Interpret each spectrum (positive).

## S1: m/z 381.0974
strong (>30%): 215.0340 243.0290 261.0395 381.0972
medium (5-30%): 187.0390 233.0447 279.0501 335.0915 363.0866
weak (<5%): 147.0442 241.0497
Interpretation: Ion formula C21H17O7+; adduct and structure open. (p = 1.00). It comes off at 8.7 min.
Assigned peaks: m/z 187.0390 C11H7O3+; m/z 215.0340 C12H7O4+; m/z 233.0447 C12H9O5+; m/z 243.0290 C13H7O5+; m/z 261.0395 C13H9O6+; m/z 279.0501 C13H11O7+; m/z 335.0915 C20H15O5+ (CH2O2 lost); m/z 363.0866 C21H15O6+ (H2O lost); m/z 381.0972 precursor

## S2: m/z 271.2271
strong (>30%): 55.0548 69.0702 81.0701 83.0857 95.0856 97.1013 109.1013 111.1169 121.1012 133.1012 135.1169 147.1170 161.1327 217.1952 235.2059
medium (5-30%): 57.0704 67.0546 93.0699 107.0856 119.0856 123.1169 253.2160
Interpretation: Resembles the [M+H]+ spectrum of 16-hydroxypalmitic acid (O=C(O)CCCCCCCCCCCCCCCO, m/z 273.2424); the precursor differs by -H2. So [M+H]+ of C16H30O3. Reads as two fewer hydrogens (one more ring or double bond). The formula is firmer than the structure. It comes off at 8.5 min.
Assigned peaks: m/z 55.0548 C4H7+; m/z 57.0704 C4H9+; m/z 67.0546 C5H7+; m/z 69.0702 C5H9+; m/z 81.0701 C6H9+; m/z 83.0857 C6H11+; m/z 93.0699 C7H9+; m/z 95.0856 C7H11+; m/z 97.1013 C7H13+; m/z 107.0856 C8H11+; m/z 109.1013 C8H13+; m/z 111.1169 C8H15+; m/z 119.0856 C9H11+; m/z 121.1012 C9H13+; m/z 123.1169 C9H15+; m/z 133.1012 C10H13+; m/z 135.1169 C10H15+; m/z 147.1170 C11H15+; m/z 217.1952 C16H25+ (3 H2O lost); m/z 235.2059 C16H27O+ (2 H2O lost); m/z 253.2160 C16H29O2+ (H2O lost)

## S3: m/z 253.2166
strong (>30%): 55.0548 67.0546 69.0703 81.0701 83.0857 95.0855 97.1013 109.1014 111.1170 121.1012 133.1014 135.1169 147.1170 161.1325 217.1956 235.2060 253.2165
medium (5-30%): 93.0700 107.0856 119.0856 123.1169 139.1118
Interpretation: Ion formula C16H29O2+; adduct and structure open. Likely class: Fatty Acyls. (p = 1.00). It comes off at 8.5 min.
Assigned peaks: m/z 55.0548 C4H7+; m/z 67.0546 C5H7+; m/z 69.0703 C5H9+; m/z 81.0701 C6H9+; m/z 83.0857 C6H11+; m/z 93.0700 C7H9+; m/z 95.0855 C7H11+; m/z 97.1013 C7H13+; m/z 107.0856 C8H11+; m/z 109.1014 C8H13+; m/z 111.1170 C8H15+; m/z 119.0856 C9H11+; m/z 121.1012 C9H13+; m/z 123.1169 C9H15+; m/z 133.1014 C10H13+; m/z 135.1169 C10H15+; m/z 139.1118 C9H15O+; m/z 217.1956 C16H25+ (2 H2O lost); m/z 235.2060 C16H27O+ (H2O lost); m/z 253.2165 precursor

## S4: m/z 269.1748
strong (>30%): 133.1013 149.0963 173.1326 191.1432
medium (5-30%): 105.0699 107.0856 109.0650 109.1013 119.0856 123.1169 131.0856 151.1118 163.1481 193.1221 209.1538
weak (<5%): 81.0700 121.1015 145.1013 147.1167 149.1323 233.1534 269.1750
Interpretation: Ion formula C15H25O4+; adduct and structure open. (p = 0.99). It comes off at 8.7 min.
Assigned peaks: m/z 105.0699 C8H9+; m/z 107.0856 C8H11+; m/z 109.0650 C7H9O+; m/z 109.1013 C8H13+; m/z 119.0856 C9H11+; m/z 123.1169 C9H15+; m/z 131.0856 C10H11+; m/z 133.1013 C10H13+; m/z 147.1167 C11H15+; m/z 149.0963 C10H13O+; m/z 151.1118 C10H15O+; m/z 163.1481 C12H19+; m/z 173.1326 C13H17+ (C2H8O4 lost); m/z 191.1432 C13H19O+ (C2H6O3 lost); m/z 193.1221 C12H17O2+ (C3H8O2 lost); m/z 209.1538 C13H21O2+ (C2H4O2 lost); m/z 269.1750 precursor

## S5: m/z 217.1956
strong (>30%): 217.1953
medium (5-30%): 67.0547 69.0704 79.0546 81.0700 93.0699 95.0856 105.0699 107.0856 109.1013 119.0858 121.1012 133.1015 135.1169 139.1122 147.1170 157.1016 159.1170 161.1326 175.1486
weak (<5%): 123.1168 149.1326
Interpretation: Ion formula C16H25+; adduct and structure open. (p = 1.00). It comes off at 8.5 min.
Assigned peaks: m/z 67.0547 C5H7+; m/z 69.0704 C5H9+; m/z 79.0546 C6H7+; m/z 81.0700 C6H9+; m/z 93.0699 C7H9+; m/z 95.0856 C7H11+; m/z 105.0699 C8H9+; m/z 107.0856 C8H11+; m/z 109.1013 C8H13+; m/z 119.0858 C9H11+ (C7H14 lost); m/z 121.1012 C9H13+ (C7H12 lost); m/z 123.1168 C9H15+ (C7H10 lost); m/z 133.1015 C10H13+ (C6H12 lost); m/z 135.1169 C10H15+ (C6H10 lost); m/z 147.1170 C11H15+ (C5H10 lost); m/z 149.1326 C11H17+ (C5H8 lost); m/z 159.1170 C12H15+ (C4H10 lost); m/z 161.1326 C12H17+ (C4H8 lost); m/z 175.1486 C13H19+ (C3H6 lost); m/z 217.1953 precursor

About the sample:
Instrument: Q Exactive
Run details: method: reverse phase C18, positive ESI, Q Exactive; material: Ketchup; extract: methanol-water 1:1
Data set: Burger ingredients common human diet
Accession: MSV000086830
